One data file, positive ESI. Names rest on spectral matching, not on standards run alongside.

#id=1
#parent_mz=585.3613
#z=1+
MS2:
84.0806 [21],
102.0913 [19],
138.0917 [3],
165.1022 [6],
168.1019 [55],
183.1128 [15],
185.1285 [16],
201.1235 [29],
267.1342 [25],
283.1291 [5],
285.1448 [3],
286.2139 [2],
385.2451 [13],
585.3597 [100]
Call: Ion C27H49N6O8+, likely [M+H]+ of C27H48N6O8; structure open. Likely class: Macrolactams. Eluted at 354 s.
Assigned peaks: m/z 585.3597 C27H49N6O8+ (precursor); m/z 385.2451 C18H33N4O5+; m/z 201.1235 C9H17N2O3+; m/z 185.1285 C9H17N2O2+; m/z 183.1128 C9H15N2O2+; m/z 168.1019 C9H14NO2+; m/z 165.1022 C9H13N2O+; m/z 138.0917 C8H12NO+; m/z 102.0913 C5H12NO+; m/z 84.0806 C5H10N+
Ranked candidates for C27H48N6O8 [M+H]+: dehydroxynocardamine, O=C1CCC(O)=NCCCCCN=C(O)CCC(O)=NCCCCCN(O)C(=O)CCC(O)=NCCCCCN1O 0.30; O=C1CCC(=O)NCCCCCN(O)C(=O)CCC(=O)NCCCCCNC(=O)CCC(=O)N(O)CCCCCN1 (in silico) 0.09; none of these 0.61

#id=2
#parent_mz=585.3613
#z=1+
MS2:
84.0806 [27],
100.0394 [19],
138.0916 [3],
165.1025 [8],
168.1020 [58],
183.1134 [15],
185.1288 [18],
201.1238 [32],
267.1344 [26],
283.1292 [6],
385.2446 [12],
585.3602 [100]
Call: Ion C27H49N6O8+, likely [M+H]+ of C27H48N6O8; structure open. Eluted at 356 s.
Assigned peaks: m/z 585.3602 C27H49N6O8+ (precursor); m/z 385.2446 C18H33N4O5+; m/z 201.1238 C9H17N2O3+; m/z 185.1288 C9H17N2O2+; m/z 183.1134 C9H15N2O2+; m/z 168.1020 C9H14NO2+; m/z 165.1025 C9H13N2O+; m/z 138.0916 C8H12NO+; m/z 100.0394 C4H6NO2+; m/z 84.0806 C5H10N+
Ranked candidates for C27H48N6O8 [M+H]+: dehydroxynocardamine, O=C1CCC(O)=NCCCCCN=C(O)CCC(O)=NCCCCCN(O)C(=O)CCC(O)=NCCCCCN1O 0.30; O=C1CCC(=O)NCCCCCN(O)C(=O)CCC(=O)NCCCCCNC(=O)CCC(=O)N(O)CCCCCN1 (in silico) 0.09; none of these 0.61

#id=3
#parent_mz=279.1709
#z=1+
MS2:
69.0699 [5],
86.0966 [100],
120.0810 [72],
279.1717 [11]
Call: Composition C15H23N2O3+; not identified further. Likely class: Carboxylic acids and derivatives. Eluted at 296 s.
Assigned peaks: m/z 279.1717 C15H23N2O3+ (precursor); m/z 120.0810 C8H10N+ (loss of C7H13NO3); m/z 86.0966 C5H12N+ (loss of C10H11NO3); m/z 69.0699 C5H9+
Ranked candidates for C15H22N2O3 [M+H]+: H-Leu-Phe-OH, CC(C)CC(N)C(=O)NC(Cc1ccccc1)C(=O)O 0.24; tolycaine, CCN(CC)CC(=O)Nc1c(C)cccc1C(=O)OC 0.09; H-Ile-Phe, CCC(C)C(N)C(=O)NC(Cc1ccccc1)C(=O)O 0.03; none of these 0.64

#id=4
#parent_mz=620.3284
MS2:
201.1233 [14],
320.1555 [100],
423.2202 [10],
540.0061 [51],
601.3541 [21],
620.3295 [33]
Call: No annotation. Eluted at 368 s.

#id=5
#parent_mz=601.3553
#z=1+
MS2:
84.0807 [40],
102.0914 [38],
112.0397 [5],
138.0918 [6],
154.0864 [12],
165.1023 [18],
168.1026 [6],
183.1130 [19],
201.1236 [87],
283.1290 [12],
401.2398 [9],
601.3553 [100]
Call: [M+H]+ of deferrioxamine E (C27H48N6O9); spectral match. C1CCCCN(O)C(=O)CCC(O)=NCCCCCN(O)C(=O)CCC(O)=NCCCCCN(O)C(=O)CCC(O)=N1. Belongs to Phenylpropanoids and polyketides > Macrolactams. Eluted at 363 s.
Assigned peaks: m/z 601.3553 C27H49N6O9+ (precursor); m/z 401.2398 C18H33N4O6+; m/z 201.1236 C9H17N2O3+; m/z 183.1130 C9H15N2O2+; m/z 168.1026 C9H14NO2+; m/z 165.1023 C9H13N2O+; m/z 154.0864 C8H12NO2+; m/z 138.0918 C8H12NO+; m/z 112.0397 C5H6NO2+; m/z 102.0914 C5H12NO+; m/z 84.0807 C5H10N+

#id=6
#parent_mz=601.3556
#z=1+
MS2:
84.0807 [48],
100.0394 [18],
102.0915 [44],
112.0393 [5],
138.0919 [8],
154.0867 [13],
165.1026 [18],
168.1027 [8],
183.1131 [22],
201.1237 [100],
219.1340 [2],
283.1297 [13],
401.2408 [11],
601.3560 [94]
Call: Level 2: deferrioxamine E | C27H48N6O9 | [M+H]+ | C1CC(=O)N(O)CCCCCN=C(O)CCC(=O)N(O)CCCCCN=C(O)CCC(=O)N(O)CCCCCN=C1O. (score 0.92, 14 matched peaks). Eluted at 360 s.
Assigned peaks: m/z 601.3560 C27H49N6O9+ (precursor); m/z 219.1340 C9H19N2O4+; m/z 201.1237 C9H17N2O3+; m/z 183.1131 C9H15N2O2+; m/z 168.1027 C9H14NO2+; m/z 165.1026 C9H13N2O+; m/z 154.0867 C8H12NO2+; m/z 138.0919 C8H12NO+; m/z 112.0393 C5H6NO2+; m/z 102.0915 C5H12NO+; m/z 100.0394 C4H6NO2+; m/z 84.0807 C5H10N+

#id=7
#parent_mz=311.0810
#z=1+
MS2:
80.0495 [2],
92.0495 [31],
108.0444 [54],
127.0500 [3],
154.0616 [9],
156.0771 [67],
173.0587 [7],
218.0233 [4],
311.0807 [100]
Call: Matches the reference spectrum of Sulfadimethoxine. Formula C12H14N4O4S, ion [M+H]+, structure COc1cc(NS(=O)(=O)c2ccc(N)cc2)nc(OC)n1. (Benzenoids / Benzene and substituted derivatives). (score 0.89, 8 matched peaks). Eluted at 421 s.
Assigned peaks: m/z 311.0807 C12H15N4O4S+ (precursor); m/z 218.0233 C6H8N3O4S+ (*S(=O)(=O)Nc1cc(OC)nc(OC)n1); m/z 156.0771 C6H10N3O2+ (*Nc1cc(OC)nc(OC)n1); m/z 154.0616 C6H8N3O2+ (*Nc1cc(OC)nc(OC)n1); m/z 127.0500 C5H7N2O2+ (loss of C7H8N2O2S); m/z 108.0444 C6H6NO+; m/z 92.0495 C6H6N+ (*c1ccc(N)cc1); m/z 80.0495 C5H6N+

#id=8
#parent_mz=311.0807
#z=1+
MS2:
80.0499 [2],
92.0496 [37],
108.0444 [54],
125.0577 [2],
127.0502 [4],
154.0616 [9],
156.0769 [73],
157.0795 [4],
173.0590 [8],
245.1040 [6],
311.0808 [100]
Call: Sulfadimethoxine, C12H14N4O4S, [M+H]+, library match (level 2). SMILES COc1cc(NS(=O)(=O)c2ccc(N)cc2)nc(OC)n1. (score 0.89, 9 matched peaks). Eluted at 424 s.
Assigned peaks: m/z 311.0808 C12H15N4O4S+ (precursor); m/z 245.1040 C12H13N4O2+ (loss of H2O2S); m/z 156.0769 C6H10N3O2+ (*Nc1cc(OC)nc(OC)n1); m/z 154.0616 C6H8N3O2+ (*Nc1cc(OC)nc(OC)n1); m/z 127.0502 C5H7N2O2+ (loss of C7H8N2O2S); m/z 108.0444 C6H6NO+; m/z 92.0496 C6H6N+ (*c1ccc(N)cc1); m/z 80.0499 C5H6N+

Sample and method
Organism: Pseudoalteromonas
MS platform: impact II
Extract: Lyophilized
Medium: agar
Strain: CnMc7-37
Dataset: Bacterial Isolates from Scleractinia Coral
Repository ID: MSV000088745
